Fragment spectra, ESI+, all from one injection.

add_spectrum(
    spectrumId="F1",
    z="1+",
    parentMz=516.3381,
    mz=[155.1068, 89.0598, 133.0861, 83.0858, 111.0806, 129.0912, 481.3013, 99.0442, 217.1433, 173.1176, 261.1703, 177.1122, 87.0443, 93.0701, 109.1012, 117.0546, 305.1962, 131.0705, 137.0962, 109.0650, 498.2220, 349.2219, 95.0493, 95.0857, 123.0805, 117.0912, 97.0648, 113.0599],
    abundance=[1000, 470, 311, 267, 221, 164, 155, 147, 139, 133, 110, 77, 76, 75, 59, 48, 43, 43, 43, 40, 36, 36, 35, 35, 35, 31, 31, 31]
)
Likely formula C23H46O11 ([M+NH4]+, ion C23H50NO11+). Estimated probability 0.94. It comes off at 5.9 min.
Peaks: 83.0858: C6H11+; 87.0443: C4H7O2+; 89.0598: C4H9O2+; 93.0701: C7H9+; 99.0442: C5H7O2+; 109.1012: C8H13+; 111.0806: C7H11O+; 117.0546: C5H9O3+; 129.0912: C7H13O2+; 131.0705: C6H11O3+; 133.0861: C6H13O3+; 137.0962: C9H13O+; 155.1068: C9H15O2+; 173.1176: C9H17O3+; 177.1122: C8H17O4+; 217.1433: C11H21O4+; 261.1703: C13H25O5+; 481.3013: C23H45O10+ (loss of H2O + NH3)

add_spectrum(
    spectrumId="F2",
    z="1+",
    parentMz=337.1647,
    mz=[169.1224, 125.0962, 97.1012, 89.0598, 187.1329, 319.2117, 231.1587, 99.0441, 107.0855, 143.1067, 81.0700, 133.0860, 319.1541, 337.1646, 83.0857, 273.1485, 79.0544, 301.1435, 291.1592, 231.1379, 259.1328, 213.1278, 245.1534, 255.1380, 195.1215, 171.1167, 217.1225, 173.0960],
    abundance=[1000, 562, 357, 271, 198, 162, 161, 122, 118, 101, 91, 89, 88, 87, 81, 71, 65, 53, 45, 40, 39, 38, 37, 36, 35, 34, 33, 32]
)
The ion is C18H25O6+. Estimated probability 0.99. It comes off at 5.9 min.
Peaks: 79.0544: C6H7+; 81.0700: C6H9+; 83.0857: C6H11+; 89.0598: C4H9O2+; 97.1012: C7H13+; 99.0441: C5H7O2+; 107.0855: C8H11+; 125.0962: C8H13O+; 133.0860: C6H13O3+; 143.1067: C8H15O2+; 169.1224: C10H17O2+; 187.1329: C10H19O3+; 231.1379: C15H19O2+; 273.1485: C17H21O3+ (loss of CH2O2 + H2O); 291.1592: C17H23O4+ (loss of CH2O2); 301.1435: C18H21O4+ (loss of 2 H2O); 319.1541: C18H23O5+ (loss of H2O); 337.1646: C18H25O6+ precursor

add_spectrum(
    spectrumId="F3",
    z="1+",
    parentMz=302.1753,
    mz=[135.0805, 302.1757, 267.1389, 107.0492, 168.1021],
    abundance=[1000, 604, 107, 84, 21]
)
The ion is C18H24NO3+. Class: Benzene and substituted derivatives. Estimated probability 1.00. It comes off at 6.0 min.
Peaks: 107.0492: C7H7O+; 135.0805: C9H11O+; 267.1389: C18H19O2+ (loss of H2O + NH3); 302.1757: C18H24NO3+ precursor

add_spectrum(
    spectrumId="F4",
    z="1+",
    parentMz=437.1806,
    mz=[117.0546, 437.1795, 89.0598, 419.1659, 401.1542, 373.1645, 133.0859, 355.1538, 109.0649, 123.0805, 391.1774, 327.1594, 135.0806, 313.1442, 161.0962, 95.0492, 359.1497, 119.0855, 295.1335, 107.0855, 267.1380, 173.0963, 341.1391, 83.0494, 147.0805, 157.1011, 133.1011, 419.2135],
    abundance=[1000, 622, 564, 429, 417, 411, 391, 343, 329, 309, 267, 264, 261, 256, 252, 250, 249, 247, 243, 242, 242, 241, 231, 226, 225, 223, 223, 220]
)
The ion is C22H29O9+. Estimated probability 0.99. It comes off at 5.8 min.
Peaks: 83.0494: C5H7O+; 89.0598: C4H9O2+; 95.0492: C6H7O+; 107.0855: C8H11+; 109.0649: C7H9O+; 117.0546: C5H9O3+; 119.0855: C9H11+; 123.0805: C8H11O+; 133.0859: C6H13O3+; 133.1011: C10H13+; 135.0806: C9H11O+; 147.0805: C10H11O+; 157.1011: C12H13+; 161.0962: C11H13O+; 173.0963: C12H13O+; 267.1380: C18H19O2+; 295.1335: C19H19O3+; 313.1442: C19H21O4+; 327.1594: C20H23O4+; 341.1391: C20H21O5+ (loss of C2H8O4); 355.1538: C21H23O5+ (loss of CH6O4); 359.1497: C20H23O6+ (loss of C2H6O3); 373.1645: C21H25O6+ (loss of CH2O2 + H2O); 437.1795: C22H29O9+ precursor

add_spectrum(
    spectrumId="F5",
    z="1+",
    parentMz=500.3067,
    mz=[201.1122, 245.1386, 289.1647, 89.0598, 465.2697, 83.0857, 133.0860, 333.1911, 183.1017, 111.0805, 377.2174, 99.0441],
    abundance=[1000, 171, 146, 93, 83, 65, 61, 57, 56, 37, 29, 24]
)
Likely formula C22H42O11 ([M+NH4]+, ion C22H46NO11+). Estimated probability 0.97. It comes off at 6.0 min.
Peaks: 83.0857: C6H11+; 89.0598: C4H9O2+; 133.0860: C6H13O3+; 183.1017: C10H15O3+; 201.1122: C10H17O4+; 245.1386: C12H21O5+; 465.2697: C22H41O10+ (loss of H2O + NH3)

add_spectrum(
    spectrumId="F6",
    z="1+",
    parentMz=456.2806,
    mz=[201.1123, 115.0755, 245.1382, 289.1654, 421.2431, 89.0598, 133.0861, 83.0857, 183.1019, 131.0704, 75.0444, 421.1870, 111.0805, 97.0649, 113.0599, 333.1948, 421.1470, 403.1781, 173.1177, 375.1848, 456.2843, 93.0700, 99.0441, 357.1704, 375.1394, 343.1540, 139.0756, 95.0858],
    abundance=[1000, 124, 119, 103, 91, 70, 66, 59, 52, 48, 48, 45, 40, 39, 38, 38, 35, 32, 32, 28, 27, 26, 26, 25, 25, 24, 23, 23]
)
Likely formula C20H38O10 ([M+NH4]+, ion C20H42NO10+). Estimated probability 0.95. It comes off at 5.9 min.
Possible structures for C20H38O10 [M+NH4]+ (probability): O=C(O)CCCCCCC(=O)OCCOCCOCCOCCOCCOCCO (in silico), p=18%; none of these, p=82%
Peaks: 75.0444: C3H7O2+; 83.0857: C6H11+; 89.0598: C4H9O2+; 111.0805: C7H11O+; 115.0755: C6H11O2+; 131.0704: C6H11O3+; 133.0861: C6H13O3+; 183.1019: C10H15O3+; 201.1123: C10H17O4+; 245.1382: C12H21O5+; 421.2431: C20H37O9+ (loss of H2O + NH3); 456.2843: C20H42NO10+ precursor

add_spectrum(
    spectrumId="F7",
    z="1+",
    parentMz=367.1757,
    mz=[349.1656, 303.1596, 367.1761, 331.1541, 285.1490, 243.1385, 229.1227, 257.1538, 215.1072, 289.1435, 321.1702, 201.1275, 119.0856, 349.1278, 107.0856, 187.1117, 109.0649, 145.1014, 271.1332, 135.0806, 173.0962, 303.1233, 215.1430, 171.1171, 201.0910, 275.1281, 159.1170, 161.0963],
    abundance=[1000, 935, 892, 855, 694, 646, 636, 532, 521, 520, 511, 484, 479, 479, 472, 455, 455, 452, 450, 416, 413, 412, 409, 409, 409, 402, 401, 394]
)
The ion is C19H27O7+. Estimated probability 1.00. It comes off at 6.0 min.
Peaks: 107.0856: C8H11+; 109.0649: C7H9O+; 119.0856: C9H11+; 135.0806: C9H11O+; 145.1014: C11H13+; 159.1170: C12H15+; 161.0963: C11H13O+; 171.1171: C13H15+; 173.0962: C12H13O+; 187.1117: C13H15O+; 201.0910: C13H13O2+; 201.1275: C14H17O+; 215.1072: C14H15O2+; 215.1430: C15H19O+; 229.1227: C15H17O2+; 243.1385: C16H19O2+; 257.1538: C17H21O2+; 271.1332: C17H19O3+ (loss of C2H8O4); 275.1281: C16H19O4+ (loss of C3H8O3); 285.1490: C18H21O3+ (loss of CH6O4); 289.1435: C17H21O4+ (loss of C2H6O3); 303.1233: C17H19O5+ (loss of C2H8O2); 303.1596: C18H23O4+ (loss of CH2O2 + H2O); 321.1702: C18H25O5+ (loss of CH2O2); 331.1541: C19H23O5+ (loss of 2 H2O); 349.1656: C19H25O6+ (loss of H2O); 367.1761: C19H27O7+ precursor

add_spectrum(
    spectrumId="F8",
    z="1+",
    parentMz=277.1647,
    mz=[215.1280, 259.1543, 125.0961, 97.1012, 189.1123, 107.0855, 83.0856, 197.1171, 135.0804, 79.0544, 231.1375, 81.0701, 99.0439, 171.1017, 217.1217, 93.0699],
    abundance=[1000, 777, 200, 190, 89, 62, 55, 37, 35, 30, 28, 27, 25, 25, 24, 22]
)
Likely formula C13H24O6 ([M+H]+, ion C13H25O6+). Estimated probability 0.99. It comes off at 5.8 min.
Possible structures for C13H24O6 [M+H]+ (probability): bis(2-hydroxyethyl) nonanedioate, O=C(CCCCCCCC(=O)OCCO)OCCO, p=48%; 9-[2-(2-hydroxyethoxy)ethoxy]-9-oxononanoic acid, O=C(O)CCCCCCCC(=O)OCCOCCO, p=10%; none of these, p=42%
Peaks: 83.0856: C6H11+; 97.1012: C7H13+; 107.0855: C8H11+; 125.0961: C8H13O+; 189.1123: C9H17O4+ (loss of C4H8O2); 215.1280: C11H19O4+ (loss of C2H6O2); 259.1543: C13H23O5+ (loss of H2O)

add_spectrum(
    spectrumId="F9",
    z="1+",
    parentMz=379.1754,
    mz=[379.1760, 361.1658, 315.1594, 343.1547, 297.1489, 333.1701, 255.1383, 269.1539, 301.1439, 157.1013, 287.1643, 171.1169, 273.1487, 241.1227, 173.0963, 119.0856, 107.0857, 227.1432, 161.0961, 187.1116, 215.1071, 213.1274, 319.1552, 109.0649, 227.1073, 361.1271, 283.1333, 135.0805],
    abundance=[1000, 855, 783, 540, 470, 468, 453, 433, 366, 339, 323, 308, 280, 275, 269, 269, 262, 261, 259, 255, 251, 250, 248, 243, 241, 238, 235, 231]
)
Likely formula C20H26O7 ([M+H]+, ion C20H27O7+). Estimated probability 0.93. It comes off at 6.1 min.
Peaks: 107.0857: C8H11+; 109.0649: C7H9O+; 119.0856: C9H11+; 135.0805: C9H11O+; 157.1013: C12H13+; 161.0961: C11H13O+; 171.1169: C13H15+; 173.0963: C12H13O+; 187.1116: C13H15O+; 213.1274: C15H17O+; 215.1071: C14H15O2+; 227.1073: C15H15O2+; 227.1432: C16H19O+; 241.1227: C16H17O2+; 255.1383: C17H19O2+; 269.1539: C18H21O2+; 273.1487: C17H21O3+; 283.1333: C18H19O3+ (loss of C2H8O4); 287.1643: C18H23O3+ (loss of C2H4O4); 297.1489: C19H21O3+ (loss of CH6O4); 301.1439: C18H21O4+ (loss of C2H6O3); 315.1594: C19H23O4+ (loss of CH2O2 + H2O); 319.1552: C18H23O5+ (loss of C2H4O2); 333.1701: C19H25O5+ (loss of CH2O2); 343.1547: C20H23O5+ (loss of 2 H2O); 361.1658: C20H25O6+ (loss of H2O); 379.1760: C20H27O7+ precursor

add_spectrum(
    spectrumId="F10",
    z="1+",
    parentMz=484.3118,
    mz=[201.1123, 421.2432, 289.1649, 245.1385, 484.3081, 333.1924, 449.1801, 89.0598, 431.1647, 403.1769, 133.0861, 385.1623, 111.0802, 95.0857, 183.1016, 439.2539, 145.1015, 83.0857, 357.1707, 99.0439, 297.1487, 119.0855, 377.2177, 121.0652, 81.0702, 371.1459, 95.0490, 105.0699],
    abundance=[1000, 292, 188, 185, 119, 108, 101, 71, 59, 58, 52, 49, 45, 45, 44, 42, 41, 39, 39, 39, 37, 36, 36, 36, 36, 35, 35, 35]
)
Likely formula C22H42O10 ([M+NH4]+, ion C22H46NO10+). Estimated probability 0.94. It comes off at 5.9 min.
Peaks: 89.0598: C4H9O2+; 95.0857: C7H11+; 111.0802: C7H11O+; 133.0861: C6H13O3+; 145.1015: C11H13+; 183.1016: C10H15O3+; 201.1123: C10H17O4+; 245.1385: C12H21O5+; 421.2432: C20H37O9+ (loss of C2H9NO); 439.2539: C20H39O10+ (loss of C2H7N); 484.3081: C22H46NO10+ precursor

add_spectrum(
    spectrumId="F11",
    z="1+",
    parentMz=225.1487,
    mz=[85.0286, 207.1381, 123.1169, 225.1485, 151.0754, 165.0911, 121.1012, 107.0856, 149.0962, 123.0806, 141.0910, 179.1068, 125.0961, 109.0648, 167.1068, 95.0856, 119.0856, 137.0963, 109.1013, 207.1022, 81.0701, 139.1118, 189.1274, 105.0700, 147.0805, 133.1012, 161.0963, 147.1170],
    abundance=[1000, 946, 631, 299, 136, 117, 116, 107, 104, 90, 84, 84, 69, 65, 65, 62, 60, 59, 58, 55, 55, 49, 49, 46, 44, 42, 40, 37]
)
The ion is C13H21O3+. Estimated probability 1.00. It comes off at 5.9 min.
Peaks: 81.0701: C6H9+; 85.0286: C4H5O2+; 95.0856: C7H11+; 105.0700: C8H9+; 107.0856: C8H11+; 109.0648: C7H9O+; 109.1013: C8H13+; 119.0856: C9H11+; 121.1012: C9H13+; 123.0806: C8H11O+; 123.1169: C9H15+; 125.0961: C8H13O+; 133.1012: C10H13+ (loss of C3H8O3); 137.0963: C9H13O+ (loss of C4H8O2); 139.1118: C9H15O+ (loss of C4H6O2); 141.0910: C8H13O2+ (loss of C5H8O); 147.0805: C10H11O+ (loss of C3H10O2); 149.0962: C10H13O+ (loss of C3H8O2); 151.0754: C9H11O2+ (loss of C4H10O); 161.0963: C11H13O+ (loss of C2H8O2); 165.0911: C10H13O2+ (loss of C3H8O); 167.1068: C10H15O2+ (loss of C3H6O); 179.1068: C11H15O2+ (loss of C2H6O); 189.1274: C13H17O+ (loss of 2 H2O); 207.1381: C13H19O2+ (loss of H2O); 225.1485: C13H21O3+ precursor

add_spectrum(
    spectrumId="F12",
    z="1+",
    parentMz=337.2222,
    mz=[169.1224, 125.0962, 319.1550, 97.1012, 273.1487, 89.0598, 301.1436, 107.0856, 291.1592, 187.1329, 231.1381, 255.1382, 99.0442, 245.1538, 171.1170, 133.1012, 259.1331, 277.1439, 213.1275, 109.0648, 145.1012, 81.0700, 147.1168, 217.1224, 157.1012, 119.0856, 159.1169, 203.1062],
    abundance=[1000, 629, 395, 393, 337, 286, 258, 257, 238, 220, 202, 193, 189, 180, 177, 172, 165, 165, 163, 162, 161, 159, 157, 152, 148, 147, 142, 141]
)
Likely formula C16H32O7 ([M+H]+, ion C16H33O7+). Estimated probability 1.00. It comes off at 5.9 min.
Peaks: 81.0700: C6H9+; 89.0598: C4H9O2+; 97.1012: C7H13+; 99.0442: C5H7O2+; 107.0856: C8H11+; 109.0648: C7H9O+; 119.0856: C9H11+; 125.0962: C8H13O+; 133.1012: C10H13+; 145.1012: C11H13+; 147.1168: C11H15+; 157.1012: C12H13+; 159.1169: C12H15+; 169.1224: C10H17O2+; 171.1170: C13H15+; 187.1329: C10H19O3+

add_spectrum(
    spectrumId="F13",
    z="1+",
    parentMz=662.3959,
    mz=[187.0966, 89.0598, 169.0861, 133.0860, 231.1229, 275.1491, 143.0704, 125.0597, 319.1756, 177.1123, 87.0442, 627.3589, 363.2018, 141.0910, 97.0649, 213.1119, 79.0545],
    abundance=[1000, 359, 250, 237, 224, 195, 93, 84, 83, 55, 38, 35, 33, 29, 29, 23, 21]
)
Likely formula C29H56O15 ([M+NH4]+, ion C29H60NO15+). Estimated probability 0.93. It comes off at 5.9 min.
Possible structures for C29H56O15 [M+NH4]+ (probability): O=C(O)CCCCCC(=O)OCCOCCOCCOCCOCCOCCOCCOCCOCCOCCOCCO (in silico), p=6%; O=C(CCCCCC(=O)OCCOCCOCCOCCOCCOCCO)OCCOCCOCCOCCOCCO (in silico), p=4%; none of these, p=90%
Peaks: 89.0598: C4H9O2+; 125.0597: C7H9O2+; 133.0860: C6H13O3+; 143.0704: C7H11O3+; 169.0861: C9H13O3+; 177.1123: C8H17O4+; 187.0966: C9H15O4+; 231.1229: C11H19O5+; 275.1491: C13H23O6+; 319.1756: C15H27O7+

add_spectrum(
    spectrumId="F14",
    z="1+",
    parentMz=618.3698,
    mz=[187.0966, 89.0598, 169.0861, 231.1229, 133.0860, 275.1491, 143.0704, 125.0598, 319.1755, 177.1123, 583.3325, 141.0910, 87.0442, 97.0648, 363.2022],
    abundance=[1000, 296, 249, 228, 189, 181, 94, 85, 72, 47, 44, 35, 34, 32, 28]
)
Likely formula C27H52O14 ([M+NH4]+, ion C27H56NO14+). Estimated probability 0.96. It comes off at 5.8 min.
Possible structures for C27H52O14 [M+NH4]+ (probability): O=C(O)CCCCCC(=O)OCCOCCOCCOCCOCCOCCOCCOCCOCCOCCO (in silico), p=16%; none of these, p=84%
Peaks: 89.0598: C4H9O2+; 125.0598: C7H9O2+; 133.0860: C6H13O3+; 143.0704: C7H11O3+; 169.0861: C9H13O3+; 177.1123: C8H17O4+; 187.0966: C9H15O4+; 231.1229: C11H19O5+; 275.1491: C13H23O6+; 319.1755: C15H27O7+; 583.3325: C27H51O13+ (loss of H2O + NH3)

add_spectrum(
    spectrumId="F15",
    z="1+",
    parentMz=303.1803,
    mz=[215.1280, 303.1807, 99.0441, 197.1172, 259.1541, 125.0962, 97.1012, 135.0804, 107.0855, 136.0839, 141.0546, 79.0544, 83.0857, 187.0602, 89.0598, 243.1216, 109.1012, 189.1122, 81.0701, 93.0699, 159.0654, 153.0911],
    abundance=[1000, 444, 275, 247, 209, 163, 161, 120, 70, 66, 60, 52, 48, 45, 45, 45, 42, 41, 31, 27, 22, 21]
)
Likely formula C15H26O6 ([M+H]+, ion C15H27O6+). Estimated probability 0.91. It comes off at 6.0 min.
Possible structures for C15H26O6 [M+H]+ (probability): O=C1CCCCCCCC(=O)OCCOCCOCCO1 (in silico), p=17%; none of these, p=83%
Peaks: 79.0544: C6H7+; 83.0857: C6H11+; 89.0598: C4H9O2+; 97.1012: C7H13+; 99.0441: C5H7O2+; 107.0855: C8H11+; 109.1012: C8H13+; 125.0962: C8H13O+; 135.0804: C9H11O+; 141.0546: C7H9O3+; 187.0602: C8H11O5+; 189.1122: C9H17O4+; 197.1172: C11H17O3+; 215.1280: C11H19O4+ (loss of C4H8O2); 259.1541: C13H23O5+ (loss of C2H4O); 303.1807: C15H27O6+ precursor

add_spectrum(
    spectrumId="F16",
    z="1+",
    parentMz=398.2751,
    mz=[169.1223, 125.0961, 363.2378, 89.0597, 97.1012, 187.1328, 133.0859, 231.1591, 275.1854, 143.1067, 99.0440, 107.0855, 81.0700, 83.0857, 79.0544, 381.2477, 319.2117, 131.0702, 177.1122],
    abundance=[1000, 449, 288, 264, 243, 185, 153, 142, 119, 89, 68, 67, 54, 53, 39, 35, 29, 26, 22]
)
Likely formula C18H36O8 ([M+NH4]+, ion C18H40NO8+). Estimated probability 1.00. It comes off at 6.1 min.
Peaks: 81.0700: C6H9+; 83.0857: C6H11+; 89.0597: C4H9O2+; 97.1012: C7H13+; 99.0440: C5H7O2+; 107.0855: C8H11+; 125.0961: C8H13O+; 133.0859: C6H13O3+; 143.1067: C8H15O2+; 169.1223: C10H17O2+; 187.1328: C10H19O3+; 363.2378: C18H35O7+ (loss of H2O + NH3)

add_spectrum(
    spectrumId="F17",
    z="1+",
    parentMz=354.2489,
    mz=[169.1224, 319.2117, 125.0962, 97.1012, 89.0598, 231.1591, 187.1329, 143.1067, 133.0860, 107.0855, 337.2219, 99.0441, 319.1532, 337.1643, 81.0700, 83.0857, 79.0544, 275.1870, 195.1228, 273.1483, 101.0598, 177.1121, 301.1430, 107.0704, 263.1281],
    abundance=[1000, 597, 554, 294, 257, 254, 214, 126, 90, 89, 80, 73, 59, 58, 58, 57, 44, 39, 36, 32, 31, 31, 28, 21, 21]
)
Likely formula C16H32O7 ([M+NH4]+, ion C16H36NO7+). Estimated probability 1.00. It comes off at 5.9 min.
Peaks: 79.0544: C6H7+; 81.0700: C6H9+; 83.0857: C6H11+; 89.0598: C4H9O2+; 97.1012: C7H13+; 99.0441: C5H7O2+; 107.0855: C8H11+; 125.0962: C8H13O+; 133.0860: C6H13O3+; 143.1067: C8H15O2+; 169.1224: C10H17O2+; 187.1329: C10H19O3+; 319.2117: C16H31O6+ (loss of H2O + NH3); 337.2219: C16H33O7+ (loss of NH3)

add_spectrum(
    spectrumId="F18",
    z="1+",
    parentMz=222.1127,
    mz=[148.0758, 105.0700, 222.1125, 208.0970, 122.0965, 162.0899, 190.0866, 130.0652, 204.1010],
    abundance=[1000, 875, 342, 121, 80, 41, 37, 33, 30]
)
Likely formula C12H15NO3 ([M+H]+, ion C12H16NO3+). Class: Fatty Acyls. Estimated probability 1.00. It comes off at 5.9 min.
Possible structures for C12H15NO3 [M+H]+ (probability): methyl 3-oxo-3-(2-phenylethylamino)propanoate, COC(=O)CC(=O)NCCc1ccccc1, p=18%; O=C(O)CCC(=O)NCCc1ccccc1, p=4%; none of these, p=78%
Peaks: 105.0700: C8H9+; 122.0965: C8H12N+; 148.0758: C9H10NO+ (loss of C3H6O2); 208.0970: C11H14NO3+ (loss of CH2); 222.1125: C12H16NO3+ precursor

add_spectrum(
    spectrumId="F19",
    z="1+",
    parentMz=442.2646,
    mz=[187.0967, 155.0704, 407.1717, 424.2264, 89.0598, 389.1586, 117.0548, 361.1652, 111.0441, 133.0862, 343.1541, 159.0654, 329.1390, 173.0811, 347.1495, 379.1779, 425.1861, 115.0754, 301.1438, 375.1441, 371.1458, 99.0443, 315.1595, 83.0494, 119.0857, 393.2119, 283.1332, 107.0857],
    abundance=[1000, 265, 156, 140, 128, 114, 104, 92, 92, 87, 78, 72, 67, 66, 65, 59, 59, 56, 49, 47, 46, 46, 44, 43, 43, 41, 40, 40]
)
Likely formula C19H36O10 ([M+NH4]+, ion C19H40NO10+). Estimated probability 0.97. It comes off at 5.9 min.
Peaks: 83.0494: C5H7O+; 89.0598: C4H9O2+; 99.0443: C5H7O2+; 107.0857: C8H11+; 111.0441: C6H7O2+; 115.0754: C6H11O2+; 117.0548: C5H9O3+; 119.0857: C9H11+; 133.0862: C6H13O3+; 155.0704: C8H11O3+; 159.0654: C7H11O4+; 173.0811: C8H13O4+; 187.0967: C9H15O4+; 393.2119: C18H33O9+ (loss of CH7NO)

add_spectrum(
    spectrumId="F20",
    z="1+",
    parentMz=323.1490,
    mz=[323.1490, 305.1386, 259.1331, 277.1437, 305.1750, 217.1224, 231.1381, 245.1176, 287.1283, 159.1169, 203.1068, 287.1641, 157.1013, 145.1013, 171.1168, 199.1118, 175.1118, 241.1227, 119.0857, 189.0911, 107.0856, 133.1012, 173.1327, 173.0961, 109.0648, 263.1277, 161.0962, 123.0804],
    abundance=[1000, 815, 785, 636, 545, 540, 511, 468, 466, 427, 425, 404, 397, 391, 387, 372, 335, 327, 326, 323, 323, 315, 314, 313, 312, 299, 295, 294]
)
Likely formula C17H22O6 ([M+H]+, ion C17H23O6+). Estimated probability 0.91. It comes off at 5.9 min.
Peaks: 107.0856: C8H11+; 109.0648: C7H9O+; 119.0857: C9H11+; 123.0804: C8H11O+; 133.1012: C10H13+; 145.1013: C11H13+; 157.1013: C12H13+; 159.1169: C12H15+; 161.0962: C11H13O+; 171.1168: C13H15+; 173.0961: C12H13O+; 173.1327: C13H17+; 175.1118: C12H15O+; 189.0911: C12H13O2+; 199.1118: C14H15O+; 203.1068: C13H15O2+; 217.1224: C14H17O2+; 231.1381: C15H19O2+ (loss of C2H4O4); 241.1227: C16H17O2+ (loss of CH6O4); 245.1176: C15H17O3+ (loss of C2H6O3); 259.1331: C16H19O3+ (loss of CH2O2 + H2O); 263.1277: C15H19O4+ (loss of C2H4O2); 277.1437: C16H21O4+ (loss of CH2O2); 287.1283: C17H19O4+ (loss of 2 H2O); 305.1386: C17H21O5+ (loss of H2O); 323.1490: C17H23O6+ precursor

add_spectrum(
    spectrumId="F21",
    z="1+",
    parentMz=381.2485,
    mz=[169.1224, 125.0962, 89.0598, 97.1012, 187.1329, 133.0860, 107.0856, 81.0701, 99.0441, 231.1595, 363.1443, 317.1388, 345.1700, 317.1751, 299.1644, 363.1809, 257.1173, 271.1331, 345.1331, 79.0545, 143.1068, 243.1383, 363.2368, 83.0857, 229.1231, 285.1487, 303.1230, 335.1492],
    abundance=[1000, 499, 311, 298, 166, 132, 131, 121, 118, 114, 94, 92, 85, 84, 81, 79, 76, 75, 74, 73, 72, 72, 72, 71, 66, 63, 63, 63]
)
Likely formula C18H36O8 ([M+H]+, ion C18H37O8+). Class: Fatty Acyls. Estimated probability 0.99. It comes off at 6.1 min.
Peaks: 79.0545: C6H7+; 81.0701: C6H9+; 83.0857: C6H11+; 89.0598: C4H9O2+; 97.1012: C7H13+; 99.0441: C5H7O2+; 107.0856: C8H11+; 125.0962: C8H13O+; 133.0860: C6H13O3+; 143.1068: C8H15O2+; 169.1224: C10H17O2+; 187.1329: C10H19O3+; 231.1595: C12H23O4+

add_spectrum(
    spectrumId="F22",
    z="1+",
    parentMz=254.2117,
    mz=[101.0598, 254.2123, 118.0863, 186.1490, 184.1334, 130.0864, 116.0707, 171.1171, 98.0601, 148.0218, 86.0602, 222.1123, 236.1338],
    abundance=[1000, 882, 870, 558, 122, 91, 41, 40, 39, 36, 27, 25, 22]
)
The ion is C15H28NO2+. Estimated probability 1.00. It comes off at 6.0 min.
Peaks: 101.0598: C5H9O2+; 116.0707: C5H10NO2+; 118.0863: C5H12NO2+; 130.0864: C6H12NO2+; 184.1334: C10H18NO2+ (loss of C5H10); 186.1490: C10H20NO2+ (loss of C5H8); 254.2123: C15H28NO2+ precursor

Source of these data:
Source given for the study: environmental samples
Mass spectrometer: Q Exactive
Material: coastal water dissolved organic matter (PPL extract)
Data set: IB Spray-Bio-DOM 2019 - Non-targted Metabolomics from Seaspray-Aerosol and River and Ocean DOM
